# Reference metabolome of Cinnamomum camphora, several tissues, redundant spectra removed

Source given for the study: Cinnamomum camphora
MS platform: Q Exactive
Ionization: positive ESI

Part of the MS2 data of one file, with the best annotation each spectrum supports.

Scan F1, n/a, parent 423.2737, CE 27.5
strong (>30%): 67.0550 [C5H7+] 69.0706 [C5H9+] 79.0549 [C6H7+] 81.0340 [C5H5O+] 81.0704 [C6H9+] 91.0546 [C7H7+] 93.0703 [C7H9+] 95.0860 [C7H11+] 105.0703 [C8H9+] 107.0859 [C8H11+] 109.1013 [C8H13+] 119.0856 [C9H11+] 141.0545 [C7H9O3+] 405.3344
medium (5-30%): 55.0550 [C4H7+] 69.0341 [C4H5O+] 83.0860 [C6H11+] 95.0496 [C6H7O+] 99.0444 [C5H7O2+] 117.0701 [C9H9+] 121.1011 [C9H13+] 123.0441 [C7H7O2+] 125.0599 [C7H9O2+] 131.0853 [C10H11+] 133.1012 [C10H13+] 135.1168 [C10H15+] 145.1009 [C11H13+] 147.1168 [C11H15+] 159.1169 [C12H15+] 173.1326 [C13H17+] 259.2057 [C18H27O+ (loss of C6H12O5)] 303.2301 369.2421 [C24H33O3+ (loss of 3 H2O)] 387.2521 [C24H35O4+ (loss of 2 H2O)] 405.2639 [C24H37O5+ (loss of H2O)] 423.2735 [precursor]
Annotation?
Composition C24H39O6+; not identified further. (p = 0.99)

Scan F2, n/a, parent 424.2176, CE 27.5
strong (>30%): 69.0342 [C4H5O+] 73.0292 [C3H5O2+] 85.0290 [C4H5O2+] 95.0860 [C7H11+] 97.0289 [C5H5O2+] 115.0393 [C5H7O3+] 133.0497 [C5H9O4+] 145.0496 [C6H9O4+]
medium (5-30%): 55.0186 [C3H3O+] 57.0344 [C3H5O+] 61.0293 [C2H5O2+] 67.0551 [C5H7+] 69.0706 [C5H9+] 81.0341 [C5H5O+] 81.0704 [C6H9+] 91.0545 [C7H7+] 93.0703 [C7H9+] 99.0444 [C5H7O2+] 105.0701 [C8H9+] 107.0856 [C8H11+] 109.0284 [C6H5O2+] 113.0965 [C7H13O+] 119.0858 [C9H11+] 123.0443 [C7H7O2+] 127.0388 [C6H7O3+] 137.0596 [C8H9O2+] 147.0436 [C9H7O2+] 151.0390 [C8H7O3+] 163.0600 [C6H11O5+] 177.0542 [C10H9O3+] 201.0540 [C12H9O3+] 223.0599 [C11H11O5+] 241.0706 245.0443 273.0750 287.0552
What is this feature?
C18H34NO10+; most likely C18H30O10 as [M+NH4]+. No structure assigned. (p = 0.95)

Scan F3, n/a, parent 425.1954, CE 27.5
strong (>30%): 123.0441 [C7H7O2+] 151.0388 [C8H7O3+] 303.0860 [C16H15O6+ (loss of C9H14)]
medium (5-30%): 79.0549 [C6H7+] 81.0705 [C6H9+] 93.0703 [C7H9+] 95.0495 [C6H7O+] 107.0495 [C7H7O+] 109.0286 [C6H5O2+] 109.1013 [C8H13+] 119.0494 [C8H7O+] 121.0649 [C8H9O+] 123.1169 [C9H15+] 135.0441 [C8H7O2+] 139.0389 [C7H7O3+] 145.0283 [C9H5O2+] 147.0440 [C9H7O2+] 161.0593 [C10H9O2+] 163.0387 [C9H7O3+] 165.0547 [C9H9O3+] 177.0546 [C10H9O3+] 191.0701 [C11H11O3+] 193.0494 [C10H9O4+] 205.0855 [C12H13O3+] 207.0651 [C11H11O4+] 217.0859 [C13H13O3+] 273.1482 [C17H21O3+ (loss of C8H8O3)] 285.0751 [C16H13O5+ (loss of C9H16O)] 425.1974 [precursor]
weak (<5%): 67.0551 [C5H7+] 91.0547 [C7H7+] 95.0859 [C7H11+] 107.0857 [C8H11+] 135.1168 [C10H15+] 169.0494 [C8H9O4+] 215.0702 [C13H11O3+]
Best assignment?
Tentative composition C25H29O6+. (p = 0.76)

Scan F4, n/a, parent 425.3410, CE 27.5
strong (>30%): 67.0549 [C5H7+] 69.0706 [C5H9+] 79.0548 [C6H7+] 81.0704 [C6H9+] 91.0547 [C7H7+] 93.0703 [C7H9+] 95.0860 [C7H11+] 105.0702 [C8H9+] 107.0857 [C8H11+] 109.1014 [C8H13+] 119.0856 [C9H11+] 121.1014 [C9H13+] 131.0855 [C10H11+] 133.1011 [C10H13+] 145.1010 [C11H13+] 147.1167 [C11H15+] 155.1428 [C10H19O+] 157.1011 [C12H13+] 159.1167 [C12H15+] 161.1322 [C12H17+] 173.1323 [C13H17+] 177.0547 407.3307 [C29H43O+ (loss of H2O)] 425.3411 [precursor]
medium (5-30%): 83.0861 [C6H11+] 123.0442 [C7H7O2+] 123.1168 [C9H15+] 135.1167 [C10H15+] 143.0854 [C11H11+] 149.1323 [C11H17+] 171.1168 [C13H15+] 175.1484 [C13H19+] 203.0698 211.1477 [C16H19+] 213.1631 [C16H21+] 273.1473
Best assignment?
Composition C29H45O2+; not identified further. Likely class: Steroids and steroid derivatives. (p = 0.99)

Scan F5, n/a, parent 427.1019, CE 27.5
strong (>30%): 123.0441 [C7H7O2+] 139.0388 [C7H7O3+] 275.0546 [C14H11O6+ (loss of C8H8O3)] 287.0546 [C15H11O6+ (loss of C7H8O3)]
medium (5-30%): 68.9977 [C3HO2+] 111.0443 [C6H7O2+] 135.0439 [C8H7O2+] 147.0440 [C9H7O2+] 150.0774 151.0389 [C8H7O3+] 163.0388 [C9H7O3+] 167.0339 [C8H7O4+] 175.0387 [C10H7O3+] 177.0546 [C10H9O3+] 179.0337 [C9H7O4+] 189.0548 [C11H9O3+] 191.0336 [C10H7O4+] 193.0496 [C10H9O4+] 201.0544 [C12H9O3+] 203.0337 [C11H7O4+] 229.0493 [C13H9O4+ (loss of C9H10O5)] 233.0443 [C12H9O5+ (loss of C10H10O4)] 245.0444 [C13H9O5+ (loss of C9H10O4)] 247.0599 [C13H11O5+ (loss of C9H8O4)] 257.0439 [C14H9O5+ (loss of C8H10O4)] 259.0602 [C14H11O5+ (loss of C8H8O4)] 283.0596 [C16H11O5+ (loss of C6H8O4)] 301.0704 [C16H13O6+ (loss of C6H6O3)] 409.0909 [C22H17O8+ (loss of H2O)]
weak (<5%): 55.0187 [C3H3O+] 165.0547 [C9H9O3+] 187.0387 [C11H7O3+] 251.0551 [C12H11O6+ (loss of C10H8O3)] 255.0648 [C15H11O4+ (loss of C7H8O5)] 271.0598 [C15H11O5+ (loss of C7H8O4)] 299.0548 [C16H11O6+ (loss of C6H8O3)]
Identity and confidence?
Composition C22H19O9+; not identified further. (p = 1.00)

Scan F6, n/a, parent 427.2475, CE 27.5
strong (>30%): 105.0703 [C8H9+] 151.0753 [C9H11O2+] 165.0546 [C9H9O3+] 173.1327 [C13H17+] 191.1430 [C13H19O+] 233.0807 [C13H13O4+ (loss of C13H22O)] 409.2370 [C26H33O4+ (loss of H2O)]
medium (5-30%): 67.0550 [C5H7+] 69.0705 [C5H9+] 79.0547 [C6H7+] 81.0702 [C6H9+] 91.0546 [C7H7+] 93.0704 [C7H9+] 95.0860 [C7H11+] 98.9758 107.0859 [C8H11+] 109.0649 [C7H9O+] 116.9862 119.0857 [C9H11+] 121.1010 [C9H13+] 131.0854 [C10H11+] 133.0649 [C9H9O+] 133.1010 [C10H13+] 134.9963 137.0593 [C8H9O2+] 145.0642 [C10H9O+] 145.1008 [C11H13+] 159.0798 [C11H11O+] 159.1168 [C12H15+] 165.0909 [C10H13O2+] 187.0749 [C12H11O2+] 205.1585 [C14H21O+] 224.0345 233.1541 [C15H21O2+ (loss of C11H14O3)] 263.0585 281.0692
Best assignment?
Composition C26H35O5+; not identified further. (p = 0.91)

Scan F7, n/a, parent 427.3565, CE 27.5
strong (>30%): 165.0909 [C10H13O2+]
medium (5-30%): 55.0551 [C4H7+] 69.0706 [C5H9+] 81.0705 [C6H9+] 83.0861 [C6H11+] 95.0860 [C7H11+] 109.1015 [C8H13+] 137.0960 [C9H13O+] 149.0960 [C10H13O+] 163.1115 [C11H15O+] 177.0909 [C11H13O2+] 191.1066 [C12H15O2+] 203.1065 [C13H15O2+] 205.1222 [C13H17O2+] 427.3569 [precursor]
weak (<5%): 57.0707 [C4H9+] 67.0550 [C5H7+] 97.1016 [C7H13+] 119.0857 189.0908
What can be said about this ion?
C29H47O2+; most likely C29H46O2 as [M+H]+. No structure assigned. Likely class: Prenol lipids. (p = 0.85).
Structure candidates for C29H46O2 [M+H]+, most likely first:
0.49 CC(C)=CCCC(C)=CCCC(C)CCCC1(C)CCc2c(C)c(O)c(C)c(C)c2O1
0.51 something else

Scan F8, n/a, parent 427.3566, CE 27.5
strong (>30%): 55.0550 [C4H7+] 69.0706 [C5H9+] 81.0705 [C6H9+] 83.0861 [C6H11+] 93.0703 [C7H9+] 95.0859 [C7H11+] 105.0702 [C8H9+] 107.0858 [C8H11+] 109.1015 [C8H13+] 119.0857 [C9H11+] 121.1012 [C9H13+] 133.1011 [C10H13+] 145.1011 [C11H13+] 147.1167 [C11H15+] 159.1168 [C12H15+] 161.1324 [C12H17+] 409.3462 [C29H45O+ (loss of H2O)] 427.3576 [precursor]
medium (5-30%): 67.0549 [C5H7+] 79.0548 [C6H7+] 91.0547 [C7H7+] 97.1016 [C7H13+] 123.1167 [C9H15+] 131.0854 [C10H11+] 135.1169 [C10H15+] 137.1321 143.0854 [C11H11+] 149.1322 [C11H17+] 155.1428 [C10H19O+] 157.1015 [C12H13+] 171.1166 [C13H15+] 173.1324 [C13H17+] 185.1323 [C14H17+] 213.1637 [C16H21+] 233.0805 391.3348
Annotation?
Level 3: related to the [M+H]+ ion of ergocalciferol, C=C1CCC(O)CC1=CC=C1CCCC2(C)C1CCC2C(C)C=CC(C)C(C)C, with +CH2O (+30.0106 Da). 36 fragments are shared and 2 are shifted. Likely C29H46O2, observed as [M+H]+. The formula is firmer than the structure.

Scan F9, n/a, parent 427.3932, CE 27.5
strong (>30%): 67.0550 [C5H7+] 69.0706 [C5H9+] 81.0705 [C6H9+] 93.0703 [C7H9+] 95.0860 [C7H11+] 107.0858 [C8H11+] 109.1014 [C8H13+] 121.1013 [C9H13+] 123.1169 [C9H15+] 427.3930 [precursor]
medium (5-30%): 55.0550 [C4H7+] 57.0705 [C4H9+] 79.0548 [C6H7+] 83.0862 [C6H11+] 91.0546 [C7H7+] 97.1017 [C7H13+] 105.0702 [C8H9+] 111.1170 [C8H15+] 119.0857 [C9H11+] 131.0856 [C10H11+] 133.1012 [C10H13+] 135.1168 [C10H15+] 137.1324 [C10H17+] 147.1165 [C11H15+] 149.1324 [C11H17+] 159.1168 [C12H15+] 161.1324 [C12H17+] 163.1481 [C12H19+] 173.1324 [C13H17+] 175.1482 [C13H19+] 177.1638 [C13H21+] 191.1787 [C14H23+] 203.1789 [C15H23+] 217.1952 [C16H25+] 233.0810 409.3806
What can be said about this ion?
C30H51O+; most likely C30H50O as [M+H]+. No structure assigned. (p = 0.94).
Structure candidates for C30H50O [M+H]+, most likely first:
0.48 Friedelin, CC1C(=O)CCC2C1(C)CCC1C2(C)CCC2(C)C3CC(C)(C)CCC3(C)CCC12C
0.08 Germanicol, CC1(C)C=C2C3CCC4C5(C)CCC(O)C(C)(C)C5CCC4(C)C3(C)CCC2(C)CC1
0.05 CC1C(=O)CCC2C1(C)CCC1(C)C3(C)CCC4(C)CCC(C)(C)CC4C3CCC21C
0.03 CC1CC(C)(C)CC2C1CCC1(C)C3CCC4(C)C(C)C(=O)CCC4C3(C)CCC21C
0.36 something else

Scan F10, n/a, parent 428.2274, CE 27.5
strong (>30%): 85.0290 [C4H5O2+] 149.0961 [C10H13O+] 230.1541 [C15H20NO+ (loss of C6H14O7)] 248.1646 [C15H22NO2+ (loss of C6H12O6)] 266.1749 [C15H24NO3+ (loss of C6H10O5)] 428.2299 [precursor]
medium (5-30%): 57.0707 [C4H9+] 69.0343 [C4H5O+] 71.0499 [C4H7O+] 81.0341 [C5H5O+] 84.0450 [C4H6NO+] 91.0548 [C7H7+] 93.0703 [C7H9+] 97.0289 [C5H5O2+] 105.0705 [C8H9+] 108.0812 [C7H10N+] 109.0286 [C6H5O2+] 109.0650 [C7H9O+] 119.0855 [C9H11+] 121.1014 [C9H13+] 123.0443 [C7H7O2+] 123.1169 [C9H15+] 126.0550 [C6H8NO2+] 127.0391 [C6H7O3+] 139.0389 [C7H7O3+] 145.1011 [C11H13+] 147.0804 [C10H11O+] 163.0390 [C9H7O3+] 167.1068 [C10H15O2+] 188.1434 [C13H18N+] 189.1275 [C13H17O+] 204.0870 [C8H14NO5+] 204.1389 [C13H18NO+] 206.1538 [C13H20NO+] 410.0935 410.2166 [C21H32NO7+ (loss of H2O)]
Best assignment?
Composition C21H34NO8+; not identified further. (p = 0.98)

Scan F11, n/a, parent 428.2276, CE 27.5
strong (>30%): 69.0342 [C4H5O+] 213.1273 [C15H17O+] 231.1378 [C15H19O2+ (loss of C6H15NO6)]
medium (5-30%): 79.0548 [C6H7+] 81.0705 [C6H9+] 85.0290 [C4H5O2+] 91.0545 [C7H7+] 93.0701 [C7H9+] 95.0497 [C6H7O+] 95.0860 [C7H11+] 97.0288 [C5H5O2+] 105.0704 [C8H9+] 107.0497 [C7H7O+] 107.0856 [C8H11+] 119.0857 [C9H11+] 123.0444 [C7H7O2+] 133.1010 [C10H13+] 137.0601 [C8H9O2+] 139.0391 [C7H7O3+] 143.0856 [C11H11+] 145.1013 [C11H13+] 147.0442 [C9H7O2+] 156.0928 157.1016 [C12H13+] 163.0390 [C9H7O3+] 165.0555 [C9H9O3+] 165.0699 [C13H9+] 167.0707 [C9H11O3+] 170.1091 [C13H14+•] 171.1173 [C13H15+] 175.0757 [C11H11O2+] 180.0658 [C9H10NO3+] 180.0927 [C14H12+•] 185.1325 [C14H17+] 195.1164 [C15H15+] 198.1035 [C14H14O+•]
Identity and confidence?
Composition C21H34NO8+; not identified further. (p = 0.98)

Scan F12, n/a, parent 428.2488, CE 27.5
strong (>30%): 69.0342 [C4H5O+] 73.0291 [C3H5O2+] 85.0290 [C4H5O2+] 97.0288 [C5H5O2+] 127.0390 [C6H7O3+] 133.0495 [C5H9O4+] 145.0495 [C6H9O4+]
medium (5-30%): 55.0187 [C3H3O+] 57.0343 [C3H5O+] 61.0293 [C2H5O2+] 81.0343 [C5H5O+] 99.0447 [C5H7O2+] 109.0290 [C6H5O2+] 115.0391 [C5H7O3+] 163.0601 [C6H11O5+] 223.0603 [C11H11O5+] 241.0703 259.0812
weak (<5%): 71.0135 87.0443 [C4H7O2+] 91.0394 [C3H7O3+] 103.0392 150.0759
Annotation?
C18H38NO10+; most likely C18H34O10 as [M+NH4]+. No structure assigned. (p = 1.00).
Structure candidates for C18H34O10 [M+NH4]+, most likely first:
0.20 CCCCCCCOC1OC(COC2OCC(O)C(O)C2O)C(O)C(O)C1O (in silico)
0.80 something else

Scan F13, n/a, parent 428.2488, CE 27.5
strong (>30%): 69.0342 [C4H5O+] 73.0291 [C3H5O2+] 85.0290 [C4H5O2+] 97.0288 [C5H5O2+] 127.0390 [C6H7O3+] 133.0495 [C5H9O4+] 145.0495 [C6H9O4+]
medium (5-30%): 55.0187 [C3H3O+] 57.0343 [C3H5O+] 61.0293 [C2H5O2+] 81.0343 [C5H5O+] 99.0447 [C5H7O2+] 109.0290 [C6H5O2+] 115.0391 [C5H7O3+] 163.0601 [C6H11O5+] 223.0603 [C11H11O5+] 241.0703 259.0812
weak (<5%): 71.0135 87.0443 [C4H7O2+] 91.0394 [C3H7O3+] 103.0392 150.0759
Identity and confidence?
C18H38NO10+; most likely C18H34O10 as [M+NH4]+. No structure assigned. Likely class: Fatty Acyls. (p = 1.00).
Structure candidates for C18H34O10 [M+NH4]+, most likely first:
0.20 CCCCCCCOC1OC(COC2OCC(O)C(O)C2O)C(O)C(O)C1O (in silico)
0.80 something else

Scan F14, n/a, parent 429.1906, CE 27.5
strong (>30%): 91.0546 [C7H7+] 93.0704 [C7H9+] 121.1013 [C9H13+] 147.0439 [C9H7O2+] 149.0597 [C9H9O2+] 165.0548 [C9H9O3+] 173.0598 [C11H9O2+] 191.0703 [C11H11O3+] 411.1798 [C24H27O6+ (loss of H2O)] 429.1907 [precursor]
medium (5-30%): 67.0551 [C5H7+] 69.0342 [C4H5O+] 79.0548 [C6H7+] 81.0342 [C5H5O+] 81.0705 [C6H9+] 95.0860 [C7H11+] 105.0702 [C8H9+] 107.0858 [C8H11+] 109.0288 [C6H5O2+] 109.1016 [C8H13+] 119.0856 [C9H11+] 121.0650 [C8H9O+] 137.0597 [C8H9O2+] 145.0645 [C10H9O+] 149.0961 [C10H13O+] 161.0595 [C10H9O2+] 187.0754 [C12H11O2+] 189.0908 [C12H13O2+] 203.0700 [C12H11O3+] 217.0855 [C13H13O3+] 229.0859 [C14H13O3+] 233.0803 [C13H13O4+ (loss of C11H16O3)] 245.0810 [C14H13O4+ (loss of C10H16O3)] 257.0801 [C15H13O4+ (loss of C9H16O3)] 285.1490 [C18H21O3+ (loss of C6H8O4)] 393.1689 [C24H25O5+ (loss of 2 H2O)]
What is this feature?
Composition C24H29O7+; not identified further. (p = 0.98)

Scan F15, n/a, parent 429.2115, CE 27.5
strong (>30%): 69.0342 [C4H5O+] 81.0341 [C5H5O+] 97.0288 [C5H5O2+] 193.1221 [C12H17O2+] 211.1326 [C12H19O3+] 429.2115 [precursor]
medium (5-30%): 53.0393 [C4H5+] 55.0551 [C4H7+] 57.0343 [C3H5O+] 67.0550 [C5H7+] 71.0497 [C4H7O+] 79.0548 [C6H7+] 81.0705 [C6H9+] 83.0496 [C5H7O+] 83.0861 [C6H11+] 85.0289 [C4H5O2+] 91.0543 [C7H7+] 93.0703 [C7H9+] 95.0495 [C6H7O+] 95.0859 [C7H11+] 99.0443 [C5H7O2+] 105.0702 [C8H9+] 107.0856 [C8H11+] 109.0287 [C6H5O2+] 111.0444 [C6H7O2+] 111.0805 [C7H11O+] 119.0856 [C9H11+] 127.0389 [C6H7O3+] 129.0543 [C6H9O3+] 129.0698 [C10H9+] 131.0852 [C10H11+] 133.1011 [C10H13+] 147.1166 [C11H15+] 157.1009 [C12H13+] 175.1120 [C12H15O+] 285.1696 [C15H25O5+ (loss of C6H8O4)]
What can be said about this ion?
Composition C21H33O9+; not identified further. (p = 0.99)

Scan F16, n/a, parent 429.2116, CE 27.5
strong (>30%): 69.0343 [C4H5O+] 81.0341 [C5H5O+] 97.0289 [C5H5O2+] 193.1223 [C12H17O2+] 211.1328 [C12H19O3+] 429.2127 [precursor]
medium (5-30%): 53.0394 [C4H5+] 55.0550 [C4H7+] 57.0343 [C3H5O+] 67.0550 [C5H7+] 69.0705 [C5H9+] 79.0547 [C6H7+] 81.0704 [C6H9+] 83.0498 [C5H7O+] 83.0861 [C6H11+] 85.0291 [C4H5O2+] 91.0545 [C7H7+] 93.0702 [C7H9+] 95.0497 [C6H7O+] 95.0859 [C7H11+] 99.0446 [C5H7O2+] 105.0700 [C8H9+] 107.0496 [C7H7O+] 107.0855 [C8H11+] 109.0287 [C6H5O2+] 111.0439 [C6H7O2+] 111.0809 [C7H11O+] 119.0857 [C9H11+] 121.1011 [C9H13+] 127.0388 [C6H7O3+] 129.0549 [C6H9O3+] 129.0695 [C10H9+] 131.0857 [C10H11+] 147.1168 [C11H15+] 157.1011 [C12H13+] 175.1115 [C12H15O+]
Identity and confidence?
Composition C21H33O9+; not identified further. (p = 0.99)

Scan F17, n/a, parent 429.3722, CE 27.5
strong (>30%): 165.0909 [C10H13O2+] 429.3721 [precursor]
medium (5-30%): 57.0707 [C4H9+] 67.0550 [C5H7+] 71.0862 [C5H11+] 81.0704 [C6H9+] 85.1016 [C6H13+] 95.0860 [C7H11+] 107.0856 [C8H11+] 109.1016 [C8H13+] 135.0805 [C9H11O+] 137.0959 [C9H13O+] 149.0961 [C10H13O+] 163.1116 [C11H15O+] 175.1115 [C12H15O+] 177.0910 [C11H13O2+] 191.1066 [C12H15O2+] 205.1222 [C13H17O2+] 219.1375 [C14H19O2+]
weak (<5%): 55.0551 69.0706 [C5H9+] 91.0546 119.0856 [C9H11+] 121.1016 159.1167 177.1274
Annotation?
Composition C29H49O2+; not identified further. (p = 0.99).
Structure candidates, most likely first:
0.12 Cc1c(C)c2c(c(C)c1O)C=CC(C)(CCCC(C)CCCC(C)CCCC(C)C)O2 as [M+H]+
0.09 Tocopherylquinone, CC1=C(C)C(=O)C(CCC(C)(O)CCCC(C)CCCC(C)CCCC(C)C)=C(C)C1=O as [M+H-H2O]+
0.04 Cc1c(C)c2c(c(C)c1O)CCC(C)(CCCC(C)CCCC(C)CCCC(C)(C)O)O2 as [M+H-H2O]+
0.03 13-hydroxy-alpha-tocopherol, Cc1c(C)c2c(c(C)c1O)CCC(C)(CCCC(C)CCCC(C)CCCC(C)CO)O2 as [M+H-H2O]+
0.72 something else

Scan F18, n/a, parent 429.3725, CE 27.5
strong (>30%): 165.0910 [C10H13O2+] 429.3726 [precursor]
medium (5-30%): 57.0707 [C4H9+] 67.0551 [C5H7+] 69.0706 [C5H9+] 71.0862 [C5H11+] 81.0705 [C6H9+] 85.1018 [C6H13+] 95.0860 [C7H11+] 109.1013 [C8H13+] 135.0805 [C9H11O+] 137.0963 [C9H13O+] 149.0960 [C10H13O+] 163.1117 [C11H15O+] 177.0908 [C11H13O2+] 191.1067 [C12H15O2+] 205.1221 [C13H17O2+]
weak (<5%): 83.0861 107.0858 [C8H11+] 121.1013 [C9H13+] 175.1117 [C12H15O+] 187.1119 219.1378 [C14H19O2+]
Identity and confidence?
Composition C29H49O2+; not identified further. (p = 0.99)
